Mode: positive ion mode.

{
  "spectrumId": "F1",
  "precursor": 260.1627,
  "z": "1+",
  "peakList": [[84.046, 149, "C4H6NO+"], [84.080, 74, "C5H10N+"], [120.083, 73], [127.050, 137, "C5H7N2O2+"], [132.104, 287], [157.134, 102, "C8H17N2O+"], [160.096, 74], [171.114, 74, "C8H15N2O2+ (C3H7NO2 lost)"], [197.130, 358, "C10H17N2O2+ (CH5NO2 lost)"], [214.991, 79], [215.141, 81, "C10H19N2O3+ (CH3NO lost)"], [216.131, 98], [237.003, 84], [242.152, 857, "C11H20N3O3+ (H2O lost)"], [243.049, 82], [243.135, 999, "C11H19N2O4+ (NH3 lost)"], [244.143, 94], [260.160, 500, "C11H22N3O4+ (precursor)"]]
}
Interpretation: Likely formula C11H21N3O4 ([M+H]+, ion C11H22N3O4+). tR 65 s.

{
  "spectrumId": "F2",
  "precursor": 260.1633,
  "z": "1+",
  "peakList": [[84.044, 116, "C4H6NO+"], [85.085, 96], [86.097, 411, "C5H12N+"], [129.064, 72], [129.102, 83, "C6H13N2O+"], [130.087, 148, "C6H12NO2+"], [132.102, 205, "C6H14NO2+"], [137.891, 75], [147.996, 75], [193.133, 81], [197.133, 389], [214.149, 72], [225.130, 95], [230.108, 69], [232.138, 90], [242.152, 577, "C11H20N3O3+ (H2O lost)"], [243.135, 999, "C11H19N2O4+ (NH3 lost)"], [260.164, 488, "C11H22N3O4+ (precursor)"]]
}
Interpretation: Likely formula C11H21N3O4 ([M+H]+, ion C11H22N3O4+). Class: Carboxylic acids and derivatives. tR 66 s.

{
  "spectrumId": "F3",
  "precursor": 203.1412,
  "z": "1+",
  "peakList": [[86.096, 196, "C5H12N+"], [110.014, 32], [132.103, 499, "C6H14NO2+ (C3H5NO lost)"], [134.049, 27], [139.998, 29], [140.075, 23], [141.106, 35], [142.088, 42, "C7H12NO2+ (C2H7NO lost)"], [157.136, 61], [158.134, 35], [162.997, 23], [168.072, 22], [177.015, 47], [184.096, 27], [185.130, 35, "C9H17N2O2+ (H2O lost)"], [187.082, 23], [192.042, 22], [203.141, 999, "C9H19N2O3+ (precursor)"]]
}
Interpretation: Likely formula C9H18N2O3 ([M+H]+, ion C9H19N2O3+). Class: Carboxylic acids and derivatives. tR 82 s.
Structure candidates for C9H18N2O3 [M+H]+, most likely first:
  0.27 Ala-Leu, CC(C)CC(NC(=O)C(C)N)C(=O)O
  0.12 Ala-Ile, CCC(C)C(NC(=O)C(C)N)C(=O)O
  0.61 not listed

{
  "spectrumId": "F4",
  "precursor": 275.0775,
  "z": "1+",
  "peakList": [[83.059, 90, "C2H8N2Na+"], [117.063, 71], [152.990, 71, "C3H2N2NaO4+"], [154.049, 116, "C5H9NNaO3+"], [157.136, 179], [159.030, 999], [161.910, 73], [175.114, 88], [185.131, 103], [199.150, 82], [204.137, 71], [221.133, 67], [229.040, 80], [229.141, 65], [249.114, 67], [258.065, 108], [273.115, 75], [275.078, 265, "C10H12N4NaO4+ (precursor)"]]
}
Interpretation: Likely formula C10H12N4O4 ([M+Na]+, ion C10H12N4NaO4+). Another ion of the same compound would help confirm this. tR 83 s.

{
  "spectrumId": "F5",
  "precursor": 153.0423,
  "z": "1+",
  "peakList": [[84.083, 13], [86.094, 17], [110.036, 60, "C4H4N3O+ (HNCO lost)"], [120.029, 24], [123.068, 30], [130.093, 18], [135.032, 74, "C5H3N4O+ (H2O lost)"], [136.015, 35], [144.056, 23], [147.095, 18], [148.966, 18], [153.043, 999, "C5H5N4O2+ (precursor)"]]
}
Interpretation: Likely formula C5H4N4O2 ([M+H]+, ion C5H5N4O2+). tR 89 s.
Structure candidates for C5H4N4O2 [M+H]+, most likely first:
  0.31 Oxypurinol, O=c1nc2[nH][nH]cc-2c(=O)[nH]1
  0.69 not listed

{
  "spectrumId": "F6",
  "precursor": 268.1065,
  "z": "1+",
  "peakList": [[99.043, 62], [117.054, 70], [120.046, 223, "C7H6NO+"], [120.080, 224, "C8H10N+"], [121.077, 59, "C7H9N2+"], [129.103, 54], [130.089, 92], [138.054, 49], [150.084, 44], [152.058, 999, "C5H6N5O+"], [153.042, 819, "C5H5N4O2+"], [154.103, 47], [179.100, 44], [198.083, 43], [210.060, 41], [217.155, 48], [233.095, 42], [251.132, 42]]
}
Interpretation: Likely formula C10H13N5O4 ([M+H]+, ion C10H14N5O4+). tR 89 s.

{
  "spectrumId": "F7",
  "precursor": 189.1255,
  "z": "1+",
  "peakList": [[86.096, 268, "C5H12N+"], [118.086, 51, "C5H12NO2+ (C3H5NO lost)"], [132.103, 461, "C6H14NO2+ (C2H3NO lost)"], [133.106, 33], [143.120, 724, "C7H15N2O+ (CH2O2 lost)"], [144.123, 83], [171.114, 59, "C8H15N2O2+ (H2O lost)"], [189.125, 999, "C8H17N2O3+ (precursor)"]]
}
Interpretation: Likely formula C8H16N2O3 ([M+H]+, ion C8H17N2O3+). Class: Carboxylic acids and derivatives. tR 91 s.
Structure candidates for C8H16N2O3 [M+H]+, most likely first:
  0.17 Gly-Ile, CCC(C)C(NC(=O)CN)C(=O)O
  0.83 not listed

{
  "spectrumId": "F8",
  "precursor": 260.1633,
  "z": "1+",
  "peakList": [[83.061, 42, "C4H7N2+"], [84.044, 80, "C4H6NO+"], [84.081, 88, "C5H10N+"], [86.096, 317, "C5H12N+"], [101.070, 47, "C4H9N2O+"], [129.104, 55], [132.103, 160, "C6H14NO2+"], [147.116, 92], [157.137, 122], [185.127, 77], [197.134, 341], [198.072, 42], [215.138, 63], [225.126, 115, "C11H17N2O3+ (H2O + NH3 lost)"], [242.152, 504, "C11H20N3O3+ (H2O lost)"], [243.136, 999, "C11H19N2O4+ (NH3 lost)"], [244.137, 121], [260.162, 388, "C11H22N3O4+ (precursor)"]]
}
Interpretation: Likely formula C11H21N3O4 ([M+H]+, ion C11H22N3O4+). tR 91 s.

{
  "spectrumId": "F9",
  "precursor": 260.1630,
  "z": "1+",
  "peakList": [[84.043, 131], [84.081, 148, "C5H10N+"], [86.096, 137, "C5H12N+"], [101.072, 89, "C4H9N2O+"], [102.055, 75, "C4H8NO2+"], [132.103, 259, "C6H14NO2+"], [143.117, 59, "C7H15N2O+"], [171.110, 83], [185.128, 99], [196.147, 67], [197.130, 497, "C10H17N2O2+ (CH5NO2 lost)"], [198.134, 67], [225.124, 60, "C11H17N2O3+ (H2O + NH3 lost)"], [242.125, 64], [242.154, 524], [243.137, 999, "C11H19N2O4+ (NH3 lost)"], [250.154, 67], [260.162, 430, "C11H22N3O4+ (precursor)"]]
}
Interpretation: Likely formula C11H21N3O4 ([M+H]+, ion C11H22N3O4+). tR 93 s.
Structure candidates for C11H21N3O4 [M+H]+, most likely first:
  0.10 Gln-Ile, CCC(C)C(NC(=O)C(N)CCC(N)=O)C(=O)O
  0.06 Gln-Leu, CC(C)CC(NC(=O)C(N)CCC(N)=O)C(=O)O
  0.84 not listed

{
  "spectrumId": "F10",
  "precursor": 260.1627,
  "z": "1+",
  "peakList": [[84.045, 243, "C4H6NO+"], [86.096, 410, "C5H12N+"], [101.070, 149, "C4H9N2O+"], [116.074, 88], [120.084, 74], [129.067, 107, "C5H9N2O2+"], [132.103, 321, "C6H14NO2+"], [144.104, 72, "C7H14NO2+"], [147.081, 111, "C10H11O+"], [185.129, 84, "C9H17N2O2+ (C2H5NO2 lost)"], [197.132, 555], [206.049, 80], [214.143, 121], [230.912, 80], [242.153, 739, "C11H20N3O3+ (H2O lost)"], [243.136, 999, "C11H19N2O4+ (NH3 lost)"], [244.152, 129], [260.161, 579, "C11H22N3O4+ (precursor)"]]
}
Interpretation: Likely formula C11H21N3O4 ([M+H]+, ion C11H22N3O4+). tR 94 s.

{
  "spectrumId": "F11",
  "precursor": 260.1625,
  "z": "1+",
  "peakList": [[84.044, 177, "C4H6NO+"], [86.096, 371, "C5H12N+"], [102.055, 73, "C4H8NO2+"], [127.056, 53, "C10H7+"], [129.070, 72, "C10H9+"], [132.103, 498, "C6H14NO2+"], [137.853, 50], [143.119, 89, "C7H15N2O+"], [147.114, 96, "C6H15N2O2+"], [161.095, 68], [171.115, 70, "C8H15N2O2+ (C3H7NO2 lost)"], [175.120, 65], [197.132, 359], [225.123, 56, "C11H17N2O3+ (H2O + NH3 lost)"], [242.152, 452, "C11H20N3O3+ (H2O lost)"], [243.137, 999, "C11H19N2O4+ (NH3 lost)"], [244.141, 159], [260.162, 462, "C11H22N3O4+ (precursor)"]]
}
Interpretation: Likely formula C11H21N3O4 ([M+H]+, ion C11H22N3O4+). tR 95 s.

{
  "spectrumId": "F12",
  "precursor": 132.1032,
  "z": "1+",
  "peakList": [[86.096, 999, "C5H12N+ (CH2O2 lost)"], [94.078, 131], [113.964, 144], [120.026, 83], [128.044, 70], [132.103, 852, "C6H14NO2+ (precursor)"]]
}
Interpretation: Composition C6H14NO2+; not identified further. May be an in-source fragment. tR 96 s.

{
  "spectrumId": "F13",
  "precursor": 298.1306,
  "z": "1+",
  "peakList": [[120.083, 157], [131.055, 49], [132.080, 96], [152.059, 131], [166.073, 119, "C5H12NO5+"], [170.097, 51, "C12H12N+"], [198.096, 47], [216.104, 70, "C13H14NO2+ (CH6O4 lost)"], [234.114, 437, "C13H16NO3+ (CH2O2 + H2O lost)"], [235.116, 61], [252.124, 117, "C13H18NO4+ (CH2O2 lost)"], [262.112, 302], [279.236, 46], [280.121, 999, "C14H18NO5+ (H2O lost)"], [281.123, 303], [296.110, 62], [296.137, 53], [298.130, 336, "C14H20NO6+ (precursor)"]]
}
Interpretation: Likely formula C14H19NO6 ([M+H]+, ion C14H20NO6+). Class: Carboxylic acids and derivatives. tR 98 s.
Structure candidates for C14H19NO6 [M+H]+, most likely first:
  0.14 O=C(O)C(Cc1ccccc1)NCC(=O)C(O)C(O)CO
  0.86 not listed

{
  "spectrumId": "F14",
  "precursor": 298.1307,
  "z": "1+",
  "peakList": [[117.071, 56, "C9H9+"], [120.081, 198, "C8H10N+"], [131.059, 88], [132.082, 140, "C9H10N+"], [144.083, 80], [152.057, 101, "C4H10NO5+"], [166.076, 137], [167.069, 55], [174.093, 88, "C11H12NO+"], [234.116, 350, "C13H16NO3+ (CH2O2 + H2O lost)"], [235.121, 109], [252.121, 65], [255.174, 77], [262.110, 297, "C14H16NO4+ (2 H2O lost)"], [280.120, 999, "C14H18NO5+ (H2O lost)"], [281.125, 99], [296.162, 62], [298.132, 232, "C14H20NO6+ (precursor)"]]
}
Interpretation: Likely formula C14H19NO6 ([M+H]+, ion C14H20NO6+). Class: Carboxylic acids and derivatives. tR 99 s.
Structure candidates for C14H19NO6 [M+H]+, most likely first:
  0.24 O=C(O)C(Cc1ccccc1)NCC1(O)OCC(O)C1O
  0.19 O=C(O)C(Cc1ccccc1)NCC(=O)C(O)C(O)CO
  0.57 not listed

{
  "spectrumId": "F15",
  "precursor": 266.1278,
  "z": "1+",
  "peakList": [[86.096, 61, "C5H12N+"], [117.054, 48], [120.082, 55, "C8H10N+"], [129.105, 89], [150.079, 999], [151.064, 44], [151.083, 45], [201.130, 42], [266.128, 265, "C11H16N5O3+ (precursor)"]]
}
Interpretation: Likely formula C11H15N5O3 ([M+H]+, ion C11H16N5O3+). tR 102 s.
Structure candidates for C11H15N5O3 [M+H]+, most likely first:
  0.21 N6-Methyl-deoxyadenosine, CNc1ncnc2c1ncn2C1CC(O)C(CO)O1
  0.79 not listed

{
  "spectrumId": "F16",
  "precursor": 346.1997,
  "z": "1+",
  "peakList": [[84.078, 149], [86.097, 886, "C5H12N+"], [132.103, 185, "C6H14NO2+"], [175.119, 186], [185.167, 894], [186.114, 429, "C9H16NO3+"], [201.124, 220, "C9H17N2O3+"], [213.161, 999, "C11H21N2O2+"], [214.165, 174], [216.101, 154], [217.085, 390, "C8H13N2O5+"], [231.101, 151], [247.131, 223, "C10H19N2O5+ (C5H9NO lost)"], [293.154, 230], [329.172, 231, "C15H25N2O6+ (NH3 lost)"], [344.183, 335], [344.217, 170], [346.197, 519, "C15H28N3O6+ (precursor)"]]
}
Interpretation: Likely formula C15H27N3O6 ([M+H]+, ion C15H28N3O6+). tR 109 s.

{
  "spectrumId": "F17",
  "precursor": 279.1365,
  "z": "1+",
  "peakList": [[84.081, 39, "C5H10N+"], [86.097, 69, "C5H12N+"], [116.072, 552, "C5H10NO2+"], [119.050, 40, "C8H7O+"], [120.082, 58, "C8H10N+"], [130.088, 27], [136.077, 654, "C8H10NO+"], [137.081, 59], [177.104, 33], [262.110, 41, "C14H16NO4+ (NH3 lost)"], [279.136, 999, "C14H19N2O4+ (precursor)"]]
}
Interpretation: Formula C14H18N2O4, ion [M+H]+. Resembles tyrosyl-proline (NC(Cc1ccc(O)cc1)C(=O)N1CCCC1C(=O)O) but not peak for peak; possibly an isomer. tR 110 s.

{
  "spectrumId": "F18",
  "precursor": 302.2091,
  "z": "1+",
  "peakList": [[84.081, 167, "C5H10N+"], [86.097, 710, "C5H12N+"], [116.070, 152, "C5H10NO2+"], [129.104, 253, "C6H13N2O+"], [147.117, 107, "C11H15+"], [159.115, 292, "C7H15N2O2+"], [173.094, 200, "C7H13N2O3+"], [184.100, 150], [185.167, 494, "C10H21N2O+"], [186.173, 113], [187.111, 430], [187.144, 129], [199.183, 119, "C11H23N2O+"], [213.162, 999, "C11H21N2O2+ (C3H7NO2 lost)"], [245.129, 149], [292.677, 106], [300.193, 251], [302.206, 270, "C14H28N3O4+ (precursor)"]]
}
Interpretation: Likely formula C14H27N3O4 ([M+H]+, ion C14H28N3O4+). tR 113 s.

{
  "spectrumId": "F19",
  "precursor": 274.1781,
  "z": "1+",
  "peakList": [[84.081, 251, "C5H10N+"], [86.096, 731, "C5H12N+"], [115.087, 167, "C5H11N2O+"], [116.069, 266], [118.088, 161, "C5H12NO2+"], [120.084, 133], [129.104, 999, "C6H13N2O+"], [132.101, 233], [143.082, 450, "C6H11N2O2+"], [147.114, 416, "C6H15N2O2+"], [157.099, 231, "C7H13N2O2+"], [159.092, 162, "C10H11N2+"], [175.120, 182], [203.138, 129], [247.118, 132], [255.142, 156], [257.155, 136], [259.110, 138]]
}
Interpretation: Likely formula C12H23N3O4 ([M+H]+, ion C12H24N3O4+). tR 114 s.

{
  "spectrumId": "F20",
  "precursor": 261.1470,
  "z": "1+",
  "peakList": [[84.044, 75, "C4H6NO+"], [84.081, 61], [86.096, 601, "C5H12N+"], [129.104, 59], [130.051, 90, "C5H8NO3+"], [130.088, 58], [132.103, 593, "C6H14NO2+"], [136.077, 74], [147.114, 51], [159.093, 49], [189.123, 78], [198.114, 73, "C10H16NO3+ (CH5NO2 lost)"], [242.152, 82], [243.136, 112, "C11H19N2O4+ (H2O lost)"], [244.120, 80, "C11H18NO5+ (NH3 lost)"], [244.163, 50], [245.096, 111], [261.146, 999, "C11H21N2O5+ (precursor)"]]
}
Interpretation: Formula C11H20N2O5, ion [M+H]+. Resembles gamma-Glutamylleucine (C(CC(N)C(=O)O)C(=O)NC(CC(C)C)C(=O)O) but not peak for peak; possibly an isomer. tR 114 s.

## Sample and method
Sample origin: Mus musculus
Mass spectrometer: maXis
This injection: antibiotics: none; material: feces; treatment: normal chow diet; genotype: Cd8a knockout; time: 11 months; extract: ethanol-water (9:1); strain: C57Bl/6; health: NASH, adenomas, CD8KO; method: reverse phase C18, ESI positive, maXis Impact HD
Project: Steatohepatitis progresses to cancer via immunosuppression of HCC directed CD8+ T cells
